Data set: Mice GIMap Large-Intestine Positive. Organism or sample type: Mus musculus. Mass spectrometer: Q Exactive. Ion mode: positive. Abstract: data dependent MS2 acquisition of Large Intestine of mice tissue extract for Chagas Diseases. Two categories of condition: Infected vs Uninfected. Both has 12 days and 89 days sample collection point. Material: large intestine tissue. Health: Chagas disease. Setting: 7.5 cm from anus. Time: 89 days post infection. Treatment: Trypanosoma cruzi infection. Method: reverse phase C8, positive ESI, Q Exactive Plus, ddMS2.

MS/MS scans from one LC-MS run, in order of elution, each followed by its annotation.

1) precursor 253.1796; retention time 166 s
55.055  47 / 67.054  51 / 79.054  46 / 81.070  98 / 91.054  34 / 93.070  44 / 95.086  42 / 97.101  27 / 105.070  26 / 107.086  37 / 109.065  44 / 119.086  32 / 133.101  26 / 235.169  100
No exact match. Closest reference: FA 18:3;O ([M+H]+ 295.2268), shifted by -42.0470 (-C3H6). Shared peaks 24, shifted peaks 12. Ion C15H25O3+, neutral C15H24O3. Suggests C3H6 fewer (shorter chain). The link is tentative.
Annotated peaks: 55.055: C4H7+ | 67.054: C5H7+ | 79.054: C6H7+ | 81.070: C6H9+ | 91.054: C7H7+ | 93.070: C7H9+ | 95.086: C7H11+ | 97.101: C7H13+ | 105.070: C8H9+ | 107.086: C8H11+ | 109.065: C7H9O+ | 119.086: C9H11+ | 133.101: C10H13+ | 235.169: C15H23O2+

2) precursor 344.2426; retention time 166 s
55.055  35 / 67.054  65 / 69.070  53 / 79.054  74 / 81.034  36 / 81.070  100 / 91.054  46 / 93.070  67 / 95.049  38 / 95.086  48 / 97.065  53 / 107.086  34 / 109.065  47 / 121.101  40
Composition C18H34NO5+; not identified further.
Annotated peaks: 55.055: C4H7+ | 67.054: C5H7+ | 69.070: C5H9+ | 79.054: C6H7+ | 81.034: C5H5O+ | 81.070: C6H9+ | 91.054: C7H7+ | 93.070: C7H9+ | 95.049: C6H7O+ | 95.086: C7H11+ | 97.065: C6H9O+ | 107.086: C8H11+ | 109.065: C7H9O+ | 121.101: C9H13+

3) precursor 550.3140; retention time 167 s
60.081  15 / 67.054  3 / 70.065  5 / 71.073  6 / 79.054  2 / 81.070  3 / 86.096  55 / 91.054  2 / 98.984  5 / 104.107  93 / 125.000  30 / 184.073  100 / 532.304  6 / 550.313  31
Composition C26H49NO9P+; not identified further.
Annotated peaks: 60.081: C3H10N+ | 70.065: C4H8N+ | 86.096: C5H12N+ | 98.984: H4O4P+ | 104.107: C5H14NO+ | 125.000: C2H6O4P+ | 184.073: C5H15NO4P+ | 532.304: C26H47NO8P+ | 550.313: precursor

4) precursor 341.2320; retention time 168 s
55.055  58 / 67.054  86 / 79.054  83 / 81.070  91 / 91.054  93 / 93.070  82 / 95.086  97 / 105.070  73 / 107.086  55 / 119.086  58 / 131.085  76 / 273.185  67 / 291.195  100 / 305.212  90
Composition C19H33O5+; not identified further. This ion alone may not settle the call.
Annotated peaks: 55.055: C4H7+ | 67.054: C5H7+ | 79.054: C6H7+ | 81.070: C6H9+ | 91.054: C7H7+ | 93.070: C7H9+ | 95.086: C7H11+ | 105.070: C8H9+ | 107.086: C8H11+ | 119.086: C9H11+ | 131.085: C10H11+ | 273.185: C18H25O2+ | 291.195: C18H27O3+

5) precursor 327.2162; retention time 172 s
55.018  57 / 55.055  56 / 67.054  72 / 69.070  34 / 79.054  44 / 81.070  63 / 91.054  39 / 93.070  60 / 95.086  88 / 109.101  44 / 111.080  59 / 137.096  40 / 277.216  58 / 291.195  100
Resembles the [M+H-H2O]+ spectrum of FA 18:2;O3 (m/z 311.2217); the precursor differs by +O. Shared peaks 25, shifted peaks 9. That gives C18H31O5+. The link is tentative.
Annotated peaks: 55.055: C4H7+ | 67.054: C5H7+ | 69.070: C5H9+ | 79.054: C6H7+ | 81.070: C6H9+ | 91.054: C7H7+ | 93.070: C7H9+ | 95.086: C7H11+ | 109.101: C8H13+ | 111.080: C7H11O+ | 137.096: C9H13O+ | 291.195: C18H27O3+

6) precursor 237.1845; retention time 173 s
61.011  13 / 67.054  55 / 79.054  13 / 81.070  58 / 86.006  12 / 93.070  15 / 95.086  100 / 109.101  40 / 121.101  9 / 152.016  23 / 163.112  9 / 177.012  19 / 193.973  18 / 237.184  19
Composition C15H25O2+; not identified further.
Annotated peaks: 67.054: C5H7+ | 79.054: C6H7+ | 81.070: C6H9+ | 93.070: C7H9+ | 95.086: C7H11+ | 109.101: C8H13+ | 121.101: C9H13+ | 163.112: C11H15O+ | 237.184: precursor

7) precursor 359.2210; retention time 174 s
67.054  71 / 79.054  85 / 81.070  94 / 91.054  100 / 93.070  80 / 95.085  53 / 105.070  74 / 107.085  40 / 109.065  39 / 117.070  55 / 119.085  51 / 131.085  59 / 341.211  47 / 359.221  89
Composition C22H31O4+; not identified further.
Annotated peaks: 67.054: C5H7+ | 79.054: C6H7+ | 81.070: C6H9+ | 91.054: C7H7+ | 93.070: C7H9+ | 95.085: C7H11+ | 105.070: C8H9+ | 107.085: C8H11+ | 109.065: C7H9O+ | 117.070: C9H9+ | 119.085: C9H11+ | 131.085: C10H11+ | 341.211: C22H29O3+ | 359.221: precursor

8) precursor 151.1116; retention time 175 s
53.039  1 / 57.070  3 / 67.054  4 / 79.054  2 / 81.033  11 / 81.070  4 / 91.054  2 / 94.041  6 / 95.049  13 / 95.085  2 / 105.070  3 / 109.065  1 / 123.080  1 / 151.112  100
Composition C10H15O+; not identified further.
Annotated peaks: 53.039: C4H5+ | 57.070: C4H9+ | 67.054: C5H7+ | 79.054: C6H7+ | 81.033: C5H5O+ | 81.070: C6H9+ | 91.054: C7H7+ | 94.041: C6H6O+• | 95.049: C6H7O+ | 95.085: C7H11+ | 105.070: C8H9+ | 109.065: C7H9O+ | 123.080: C8H11O+ | 151.112: precursor

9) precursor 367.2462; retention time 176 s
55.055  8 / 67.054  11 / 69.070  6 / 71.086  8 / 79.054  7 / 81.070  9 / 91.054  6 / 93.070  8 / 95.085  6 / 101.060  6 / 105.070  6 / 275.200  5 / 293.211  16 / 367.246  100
Composition C21H35O5+; not identified further.
Annotated peaks: 55.055: C4H7+ | 67.054: C5H7+ | 69.070: C5H9+ | 71.086: C5H11+ | 79.054: C6H7+ | 81.070: C6H9+ | 91.054: C7H7+ | 93.070: C7H9+ | 95.085: C7H11+ | 101.060: C5H9O2+ | 105.070: C8H9+ | 275.200: C18H27O2+ | 293.211: C18H29O3+ | 367.246: precursor

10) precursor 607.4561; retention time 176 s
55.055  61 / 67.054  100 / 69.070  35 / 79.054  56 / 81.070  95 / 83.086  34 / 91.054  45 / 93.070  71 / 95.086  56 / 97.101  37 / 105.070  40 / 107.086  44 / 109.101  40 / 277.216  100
Composition C36H63O7+; not identified further. This ion alone may not settle the call.
Annotated peaks: 55.055: C4H7+ | 67.054: C5H7+ | 69.070: C5H9+ | 79.054: C6H7+ | 81.070: C6H9+ | 83.086: C6H11+ | 91.054: C7H7+ | 93.070: C7H9+ | 95.086: C7H11+ | 97.101: C7H13+ | 105.070: C8H9+ | 107.086: C8H11+ | 109.101: C8H13+ | 277.216: C18H29O2+

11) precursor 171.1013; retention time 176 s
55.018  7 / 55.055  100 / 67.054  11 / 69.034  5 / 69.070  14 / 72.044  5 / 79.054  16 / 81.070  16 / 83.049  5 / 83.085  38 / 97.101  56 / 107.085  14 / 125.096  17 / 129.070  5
Composition C9H15O3+; not identified further.
Annotated peaks: 55.018: C3H3O+ | 55.055: C4H7+ | 67.054: C5H7+ | 69.034: C4H5O+ | 69.070: C5H9+ | 79.054: C6H7+ | 81.070: C6H9+ | 83.049: C5H7O+ | 83.085: C6H11+ | 97.101: C7H13+ | 107.085: C8H11+ | 125.096: C8H13O+

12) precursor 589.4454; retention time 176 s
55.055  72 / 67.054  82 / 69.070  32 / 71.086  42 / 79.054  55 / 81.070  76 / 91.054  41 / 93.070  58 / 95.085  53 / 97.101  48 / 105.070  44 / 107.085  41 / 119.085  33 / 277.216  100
Composition C36H61O6+; not identified further.
Annotated peaks: 55.055: C4H7+ | 67.054: C5H7+ | 69.070: C5H9+ | 71.086: C5H11+ | 79.054: C6H7+ | 81.070: C6H9+ | 91.054: C7H7+ | 93.070: C7H9+ | 95.085: C7H11+ | 97.101: C7H13+ | 105.070: C8H9+ | 107.085: C8H11+ | 119.085: C9H11+ | 277.216: C18H29O2+

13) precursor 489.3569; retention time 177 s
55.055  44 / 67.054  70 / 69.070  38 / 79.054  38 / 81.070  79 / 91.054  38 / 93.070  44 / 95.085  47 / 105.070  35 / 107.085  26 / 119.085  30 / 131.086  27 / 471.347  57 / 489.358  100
Composition C30H49O5+; not identified further.
Annotated peaks: 55.055: C4H7+ | 67.054: C5H7+ | 69.070: C5H9+ | 79.054: C6H7+ | 81.070: C6H9+ | 91.054: C7H7+ | 93.070: C7H9+ | 95.085: C7H11+ | 105.070: C8H9+ | 107.085: C8H11+ | 119.085: C9H11+ | 131.086: C10H11+ | 471.347: C30H47O4+ | 489.358: precursor

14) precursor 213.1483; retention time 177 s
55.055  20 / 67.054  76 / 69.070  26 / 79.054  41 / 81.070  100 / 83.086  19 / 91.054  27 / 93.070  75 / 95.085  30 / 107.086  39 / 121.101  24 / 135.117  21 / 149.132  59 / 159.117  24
Composition C12H21O3+; not identified further.
Annotated peaks: 55.055: C4H7+ | 67.054: C5H7+ | 69.070: C5H9+ | 79.054: C6H7+ | 81.070: C6H9+ | 83.086: C6H11+ | 91.054: C7H7+ | 93.070: C7H9+ | 95.085: C7H11+ | 107.086: C8H11+ | 121.101: C9H13+ | 135.117: C10H15+ | 149.132: C11H17+ | 159.117: C12H15+

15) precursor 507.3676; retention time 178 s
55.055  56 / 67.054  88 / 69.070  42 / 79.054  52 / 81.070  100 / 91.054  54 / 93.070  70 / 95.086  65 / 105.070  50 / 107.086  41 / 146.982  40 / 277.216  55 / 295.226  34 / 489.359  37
The ion is best explained as C30H51O6+.
Annotated peaks: 55.055: C4H7+ | 67.054: C5H7+ | 69.070: C5H9+ | 79.054: C6H7+ | 81.070: C6H9+ | 91.054: C7H7+ | 93.070: C7H9+ | 95.086: C7H11+ | 105.070: C8H9+ | 107.086: C8H11+ | 277.216: C18H29O2+ | 295.226: C18H31O3+

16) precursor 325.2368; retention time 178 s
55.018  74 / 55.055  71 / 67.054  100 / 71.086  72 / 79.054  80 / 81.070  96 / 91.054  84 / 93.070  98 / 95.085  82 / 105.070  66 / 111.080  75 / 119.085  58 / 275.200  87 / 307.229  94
Composition C19H33O4+; not identified further.
Annotated peaks: 55.018: C3H3O+ | 55.055: C4H7+ | 67.054: C5H7+ | 71.086: C5H11+ | 79.054: C6H7+ | 81.070: C6H9+ | 91.054: C7H7+ | 93.070: C7H9+ | 95.085: C7H11+ | 105.070: C8H9+ | 111.080: C7H11O+ | 119.085: C9H11+ | 275.200: C18H27O2+

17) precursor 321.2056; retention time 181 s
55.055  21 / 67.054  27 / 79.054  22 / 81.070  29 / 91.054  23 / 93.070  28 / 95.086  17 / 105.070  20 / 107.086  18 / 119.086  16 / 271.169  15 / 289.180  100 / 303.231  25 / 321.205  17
Composition C19H29O4+; not identified further.
Annotated peaks: 55.055: C4H7+ | 67.054: C5H7+ | 79.054: C6H7+ | 81.070: C6H9+ | 91.054: C7H7+ | 93.070: C7H9+ | 95.086: C7H11+ | 105.070: C8H9+ | 107.086: C8H11+ | 119.086: C9H11+ | 271.169: C18H23O2+ | 289.180: C18H25O3+ | 321.205: precursor

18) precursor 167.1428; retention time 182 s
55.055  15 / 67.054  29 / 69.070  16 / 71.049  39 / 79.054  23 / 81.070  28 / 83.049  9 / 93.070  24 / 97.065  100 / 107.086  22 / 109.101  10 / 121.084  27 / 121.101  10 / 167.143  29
C11H19O+; most likely C11H18O as [M+H]+. No structure assigned.
Annotated peaks: 55.055: C4H7+ | 67.054: C5H7+ | 69.070: C5H9+ | 71.049: C4H7O+ | 79.054: C6H7+ | 81.070: C6H9+ | 83.049: C5H7O+ | 93.070: C7H9+ | 97.065: C6H9O+ | 107.086: C8H11+ | 109.101: C8H13+ | 121.101: C9H13+ | 167.143: precursor
Chance of each structure for C11H18O [M+H]+: undeca-1,3,5-trien-1-ol, CCCCCC=CC=CC=CO (0.18) | undec-1-yn-5-one, C#CCCC(=O)CCCCCC (0.08) | undeca-3,5-dien-2-one, CCCCCC=CC=CC(C)=O (0.08) | other (0.66)

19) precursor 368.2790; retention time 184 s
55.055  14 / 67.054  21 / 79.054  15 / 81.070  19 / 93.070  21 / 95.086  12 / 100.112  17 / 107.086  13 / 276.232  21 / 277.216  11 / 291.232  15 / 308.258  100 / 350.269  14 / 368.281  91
Composition C21H38NO4+; not identified further.
Annotated peaks: 55.055: C4H7+ | 67.054: C5H7+ | 79.054: C6H7+ | 81.070: C6H9+ | 93.070: C7H9+ | 95.086: C7H11+ | 100.112: C6H14N+ | 107.086: C8H11+ | 276.232: C18H30NO+ | 277.216: C18H29O2+ | 291.232: C19H31O2+ | 308.258: C19H34NO2+ | 350.269: C21H36NO3+ | 368.281: precursor

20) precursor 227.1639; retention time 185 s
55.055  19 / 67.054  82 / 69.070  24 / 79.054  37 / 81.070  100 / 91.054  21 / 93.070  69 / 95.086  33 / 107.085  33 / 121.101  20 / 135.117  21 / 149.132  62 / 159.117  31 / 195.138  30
C13H23O3+; most likely C13H22O3 as [M+H]+. No structure assigned. Class: Fatty Acyls.
Annotated peaks: 55.055: C4H7+ | 67.054: C5H7+ | 69.070: C5H9+ | 79.054: C6H7+ | 81.070: C6H9+ | 91.054: C7H7+ | 93.070: C7H9+ | 95.086: C7H11+ | 107.085: C8H11+ | 121.101: C9H13+ | 135.117: C10H15+ | 149.132: C11H17+ | 159.117: C12H15+ | 195.138: C12H19O2+

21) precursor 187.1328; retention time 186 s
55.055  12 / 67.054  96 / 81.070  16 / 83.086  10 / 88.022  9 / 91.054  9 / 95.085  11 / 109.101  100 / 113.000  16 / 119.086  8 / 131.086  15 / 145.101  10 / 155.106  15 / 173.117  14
C10H19O3+; most likely C10H18O3 as [M+H]+. No structure assigned.
Annotated peaks: 55.055: C4H7+ | 67.054: C5H7+ | 81.070: C6H9+ | 83.086: C6H11+ | 91.054: C7H7+ | 95.085: C7H11+ | 109.101: C8H13+ | 119.086: C9H11+ | 155.106: C9H15O2+ | 173.117: C9H17O3+

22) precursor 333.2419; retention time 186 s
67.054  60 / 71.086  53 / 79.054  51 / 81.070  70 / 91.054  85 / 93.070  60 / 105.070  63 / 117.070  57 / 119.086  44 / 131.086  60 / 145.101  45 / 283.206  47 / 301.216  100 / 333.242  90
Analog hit: PGB1 | CCCCCC(O)C=CC1=C(CCCCCCC(=O)O)C(=O)CC1 | [M+H-H2O]+ | delta +14.0157 | +CH2. 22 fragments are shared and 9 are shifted. That gives C21H33O3+. The link is tentative.
Annotated peaks: 67.054: C5H7+ | 71.086: C5H11+ | 79.054: C6H7+ | 81.070: C6H9+ | 91.054: C7H7+ | 93.070: C7H9+ | 105.070: C8H9+ | 117.070: C9H9+ | 119.086: C9H11+ | 131.086: C10H11+ | 145.101: C11H13+ | 283.206: C20H27O+ | 301.216: C20H29O2+ | 333.242: precursor

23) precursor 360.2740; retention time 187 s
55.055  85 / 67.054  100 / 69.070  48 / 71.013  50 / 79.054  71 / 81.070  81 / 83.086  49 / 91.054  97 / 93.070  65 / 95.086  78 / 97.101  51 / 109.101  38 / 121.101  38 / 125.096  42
Composition C19H38NO5+; not identified further.
Annotated peaks: 55.055: C4H7+ | 67.054: C5H7+ | 69.070: C5H9+ | 71.013: C3H3O2+ | 79.054: C6H7+ | 81.070: C6H9+ | 83.086: C6H11+ | 91.054: C7H7+ | 93.070: C7H9+ | 95.086: C7H11+ | 97.101: C7H13+ | 109.101: C8H13+ | 121.101: C9H13+ | 125.096: C8H13O+

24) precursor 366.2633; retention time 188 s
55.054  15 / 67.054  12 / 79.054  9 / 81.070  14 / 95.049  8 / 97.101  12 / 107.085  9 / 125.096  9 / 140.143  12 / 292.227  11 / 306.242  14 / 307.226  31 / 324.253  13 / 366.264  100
Composition C21H36NO4+; not identified further.
Annotated peaks: 55.054: C4H7+ | 67.054: C5H7+ | 79.054: C6H7+ | 81.070: C6H9+ | 95.049: C6H7O+ | 97.101: C7H13+ | 107.085: C8H11+ | 125.096: C8H13O+ | 140.143: C9H18N+ | 292.227: C18H30NO2+ | 306.242: C19H32NO2+ | 307.226: C19H31O3+ | 324.253: C19H34NO3+ | 366.264: precursor

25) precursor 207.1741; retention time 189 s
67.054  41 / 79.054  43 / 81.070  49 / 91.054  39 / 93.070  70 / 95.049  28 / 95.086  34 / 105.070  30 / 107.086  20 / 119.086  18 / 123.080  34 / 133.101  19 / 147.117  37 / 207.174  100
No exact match. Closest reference: FA 18:4 ([M+H]+ 277.2162), shifted by -70.0419 (-C4H6O). 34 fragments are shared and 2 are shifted. Ion C14H23O+, neutral C14H22O. The formula is firmer than the structure.
Annotated peaks: 67.054: C5H7+ | 79.054: C6H7+ | 81.070: C6H9+ | 91.054: C7H7+ | 93.070: C7H9+ | 95.049: C6H7O+ | 95.086: C7H11+ | 105.070: C8H9+ | 107.086: C8H11+ | 119.086: C9H11+ | 123.080: C8H11O+ | 133.101: C10H13+ | 147.117: C11H15+ | 207.174: precursor

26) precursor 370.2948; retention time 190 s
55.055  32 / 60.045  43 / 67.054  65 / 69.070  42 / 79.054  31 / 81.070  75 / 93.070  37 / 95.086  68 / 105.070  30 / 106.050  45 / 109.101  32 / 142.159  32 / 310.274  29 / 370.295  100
Composition C21H40NO4+; not identified further.
Annotated peaks: 55.055: C4H7+ | 67.054: C5H7+ | 69.070: C5H9+ | 79.054: C6H7+ | 81.070: C6H9+ | 93.070: C7H9+ | 95.086: C7H11+ | 105.070: C8H9+ | 109.101: C8H13+ | 310.274: C19H36NO2+ | 370.295: precursor

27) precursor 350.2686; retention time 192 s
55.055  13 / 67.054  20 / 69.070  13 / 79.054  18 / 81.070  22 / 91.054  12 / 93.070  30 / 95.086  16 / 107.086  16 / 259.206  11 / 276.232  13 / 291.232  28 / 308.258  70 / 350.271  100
Composition C21H36NO3+; not identified further.
Annotated peaks: 55.055: C4H7+ | 67.054: C5H7+ | 69.070: C5H9+ | 79.054: C6H7+ | 81.070: C6H9+ | 91.054: C7H7+ | 93.070: C7H9+ | 95.086: C7H11+ | 107.086: C8H11+ | 259.206: C18H27O+ | 276.232: C18H30NO+ | 291.232: C19H31O2+ | 308.258: C19H34NO2+ | 350.271: precursor

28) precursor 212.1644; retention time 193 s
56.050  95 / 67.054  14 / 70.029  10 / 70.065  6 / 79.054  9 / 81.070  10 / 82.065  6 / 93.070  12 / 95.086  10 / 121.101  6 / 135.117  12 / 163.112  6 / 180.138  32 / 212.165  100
Composition C12H22NO2+; not identified further.
Annotated peaks: 56.050: C3H6N+ | 67.054: C5H7+ | 70.029: C3H4NO+ | 70.065: C4H8N+ | 79.054: C6H7+ | 81.070: C6H9+ | 82.065: C5H8N+ | 93.070: C7H9+ | 95.086: C7H11+ | 121.101: C9H13+ | 135.117: C10H15+ | 163.112: C11H15O+ | 180.138: C11H18NO+ | 212.165: precursor

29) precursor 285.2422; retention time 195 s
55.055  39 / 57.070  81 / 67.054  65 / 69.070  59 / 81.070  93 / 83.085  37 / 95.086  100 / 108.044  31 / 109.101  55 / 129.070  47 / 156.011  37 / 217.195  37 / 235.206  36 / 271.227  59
C17H33O3+; most likely C17H32O3 as [M+H]+. No structure assigned.
Annotated peaks: 55.055: C4H7+ | 57.070: C4H9+ | 67.054: C5H7+ | 69.070: C5H9+ | 81.070: C6H9+ | 83.085: C6H11+ | 95.086: C7H11+ | 109.101: C8H13+ | 217.195: C16H25+ | 235.206: C16H27O+ | 271.227: C16H31O3+
Chance of each structure for C17H32O3 [M+H]+: methyl 9-oxo-hexadecanoate, CCCCCCCC(=O)CCCCCCCC(=O)OC (0.31) | methyl 12-oxohexadecanoate, CCCCC(=O)CCCCCCCCCCC(=O)OC (0.08) | other (0.61)

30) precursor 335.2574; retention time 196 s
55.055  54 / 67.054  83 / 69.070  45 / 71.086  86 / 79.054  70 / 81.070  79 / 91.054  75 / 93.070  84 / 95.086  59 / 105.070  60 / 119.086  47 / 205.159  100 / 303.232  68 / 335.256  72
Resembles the [M+H]+ spectrum of FA 18:4 (m/z 277.2162); the precursor differs by +C3H6O. 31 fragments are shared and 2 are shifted. Ion C21H35O3+, neutral C21H34O3. The scaffold is a hypothesis.
Annotated peaks: 55.055: C4H7+ | 67.054: C5H7+ | 69.070: C5H9+ | 71.086: C5H11+ | 79.054: C6H7+ | 81.070: C6H9+ | 91.054: C7H7+ | 93.070: C7H9+ | 95.086: C7H11+ | 105.070: C8H9+ | 119.086: C9H11+ | 205.159: C14H21O+ | 335.256: precursor

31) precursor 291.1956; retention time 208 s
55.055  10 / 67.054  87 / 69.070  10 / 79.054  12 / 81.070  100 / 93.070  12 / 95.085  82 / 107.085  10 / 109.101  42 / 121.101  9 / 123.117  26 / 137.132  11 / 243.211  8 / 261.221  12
Composition C18H27O3+; not identified further.
Annotated peaks: 55.055: C4H7+ | 67.054: C5H7+ | 69.070: C5H9+ | 79.054: C6H7+ | 81.070: C6H9+ | 93.070: C7H9+ | 95.085: C7H11+ | 107.085: C8H11+ | 109.101: C8H13+ | 121.101: C9H13+ | 123.117: C9H15+ | 137.132: C10H17+

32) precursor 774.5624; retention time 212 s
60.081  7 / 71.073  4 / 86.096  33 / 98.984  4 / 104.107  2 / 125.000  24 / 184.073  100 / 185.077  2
Composition C42H81NO9P+; not identified further. Class: Glycerophospholipids.
Annotated peaks: 60.081: C3H10N+ | 86.096: C5H12N+ | 98.984: H4O4P+ | 125.000: C2H6O4P+ | 184.073: C5H15NO4P+

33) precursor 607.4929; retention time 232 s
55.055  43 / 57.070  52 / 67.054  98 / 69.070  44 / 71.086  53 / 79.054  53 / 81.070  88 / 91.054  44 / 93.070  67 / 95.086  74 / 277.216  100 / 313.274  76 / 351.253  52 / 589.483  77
Ion formula probably C37H67O6+.
Annotated peaks: 55.055: C4H7+ | 57.070: C4H9+ | 67.054: C5H7+ | 69.070: C5H9+ | 71.086: C5H11+ | 79.054: C6H7+ | 81.070: C6H9+ | 91.054: C7H7+ | 93.070: C7H9+ | 95.086: C7H11+ | 277.216: C18H29O2+ | 313.274: C19H37O3+ | 351.253: C21H35O4+ | 589.483: C37H65O5+

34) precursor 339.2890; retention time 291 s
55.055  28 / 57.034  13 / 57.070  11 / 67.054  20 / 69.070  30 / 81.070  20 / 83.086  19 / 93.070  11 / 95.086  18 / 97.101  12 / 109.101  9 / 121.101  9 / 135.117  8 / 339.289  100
C21H39O3+; most likely C21H40O4 as [M+H-H2O]+. No structure assigned.
Annotated peaks: 55.055: C4H7+ | 57.034: C3H5O+ | 57.070: C4H9+ | 67.054: C5H7+ | 69.070: C5H9+ | 81.070: C6H9+ | 83.086: C6H11+ | 93.070: C7H9+ | 95.086: C7H11+ | 97.101: C7H13+ | 109.101: C8H13+ | 121.101: C9H13+ | 135.117: C10H15+ | 339.289: precursor

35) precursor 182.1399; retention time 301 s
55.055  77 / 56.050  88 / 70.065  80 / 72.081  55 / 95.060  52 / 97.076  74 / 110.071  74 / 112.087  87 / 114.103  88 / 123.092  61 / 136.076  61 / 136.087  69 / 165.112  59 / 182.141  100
Ion formula probably C8H16N5+.
Annotated peaks: 55.055: C4H7+ | 56.050: C3H6N+ | 70.065: C4H8N+ | 72.081: C4H10N+ | 95.060: C5H7N2+ | 97.076: C5H9N2+ | 110.071: C5H8N3+ | 112.087: C5H10N3+ | 114.103: C5H12N3+ | 123.092: C7H11N2+ | 136.087: C7H10N3+ | 182.141: precursor

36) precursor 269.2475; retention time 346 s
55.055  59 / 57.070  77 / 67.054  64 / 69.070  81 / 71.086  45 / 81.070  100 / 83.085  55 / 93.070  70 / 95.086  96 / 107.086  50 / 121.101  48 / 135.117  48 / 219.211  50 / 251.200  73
Level 3: related to FA 18:1, with -CH2 (-14.0157 Da). (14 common, 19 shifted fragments) Likely C17H32O2, observed as [M+H]+. Likely change: one CH2 fewer (demethylated form or lower homolog). The link is tentative.
Annotated peaks: 55.055: C4H7+ | 57.070: C4H9+ | 67.054: C5H7+ | 69.070: C5H9+ | 71.086: C5H11+ | 81.070: C6H9+ | 83.085: C6H11+ | 93.070: C7H9+ | 95.086: C7H11+ | 107.086: C8H11+ | 121.101: C9H13+ | 135.117: C10H15+ | 219.211: C16H27+
